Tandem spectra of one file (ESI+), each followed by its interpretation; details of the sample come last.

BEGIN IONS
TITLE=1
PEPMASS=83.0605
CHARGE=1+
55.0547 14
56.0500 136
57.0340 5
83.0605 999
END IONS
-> Ion C4H7N2+, likely [M+H]+ of C4H6N2; structure open. Confidence 0.98. Retention time: 551 s.
Possible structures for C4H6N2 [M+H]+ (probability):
- Fomepizole, Cc1cn[nH]c1 (21%)
- 1-Methylimidazole, Cn1ccnc1 (15%)
- 2-Methylimidazole, Cc1ncc[nH]1 (10%)
- not listed (54%)
Annotated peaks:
- 56.0500: C3H6N+ loss of HCN
- 83.0605: precursor

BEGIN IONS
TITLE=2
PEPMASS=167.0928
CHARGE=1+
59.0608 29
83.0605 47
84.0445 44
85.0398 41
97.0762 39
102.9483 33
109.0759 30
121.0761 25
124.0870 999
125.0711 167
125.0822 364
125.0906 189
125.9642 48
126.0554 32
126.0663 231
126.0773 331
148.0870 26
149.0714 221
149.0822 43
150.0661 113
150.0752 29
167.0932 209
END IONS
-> Ion formula C7H11N4O+; adduct and structure open. Class: Organonitrogen compounds. Confidence 0.93. Retention time: 705 s.
Annotated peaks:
- 83.0605: C4H7N2+ loss of C3H4N2O
- 84.0445: C4H6NO+ loss of C3H5N3
- 85.0398: C3H5N2O+ loss of C4H6N2
- 124.0870: C6H10N3+ loss of HNCO
- 125.0711: C6H9N2O+ loss of CH2N2
- 125.0822: C5H9N4+ loss of C2H2O
- 126.0663: C5H8N3O+ loss of C2H3N
- 149.0822: C7H9N4+ loss of H2O
- 150.0661: C7H8N3O+ loss of NH3
- 167.0932: precursor

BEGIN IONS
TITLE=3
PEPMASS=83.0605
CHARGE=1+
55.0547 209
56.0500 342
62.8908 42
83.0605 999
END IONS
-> Ion C4H7N2+, likely [M+H]+ of C4H6N2; structure open. Confidence 0.97. Retention time: 581 s.
Possible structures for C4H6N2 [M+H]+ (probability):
- Fomepizole, Cc1cn[nH]c1 (34%)
- 4-methylimidazole, Cc1cnc[nH]1 (8%)
- 1-Methylimidazole, Cn1ccnc1 (5%)
- not listed (53%)
Annotated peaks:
- 56.0500: C3H6N+ loss of HCN
- 83.0605: precursor

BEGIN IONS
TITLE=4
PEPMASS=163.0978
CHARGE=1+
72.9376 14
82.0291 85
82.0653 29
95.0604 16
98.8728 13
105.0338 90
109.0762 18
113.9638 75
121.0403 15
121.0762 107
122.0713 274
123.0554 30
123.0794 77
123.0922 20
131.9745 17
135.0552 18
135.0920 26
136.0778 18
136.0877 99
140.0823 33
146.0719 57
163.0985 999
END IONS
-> Ion formula C8H11N4+; adduct and structure open. Confidence 0.99. Retention time: 702 s.
Annotated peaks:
- 82.0653: C5H8N+ loss of C3H3N3
- 95.0604: C5H7N2+ loss of C3H4N2
- 109.0762: C6H9N2+ loss of C2H2N2
- 121.0762: C7H9N2+ loss of CH2N2
- 122.0713: C6H8N3+ loss of C2H3N
- 123.0794: C6H9N3+•
- 123.0922: C7H11N2+ loss of CN2
- 136.0877: C7H10N3+ loss of HCN
- 146.0719: C8H8N3+ loss of NH3
- 163.0985: precursor

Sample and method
Mass spectrometer: Q Exactive
Run type: standard
Method: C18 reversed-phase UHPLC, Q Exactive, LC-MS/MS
Material: Sigma chemical standard mixture
Project: ONR - Primary - Standards
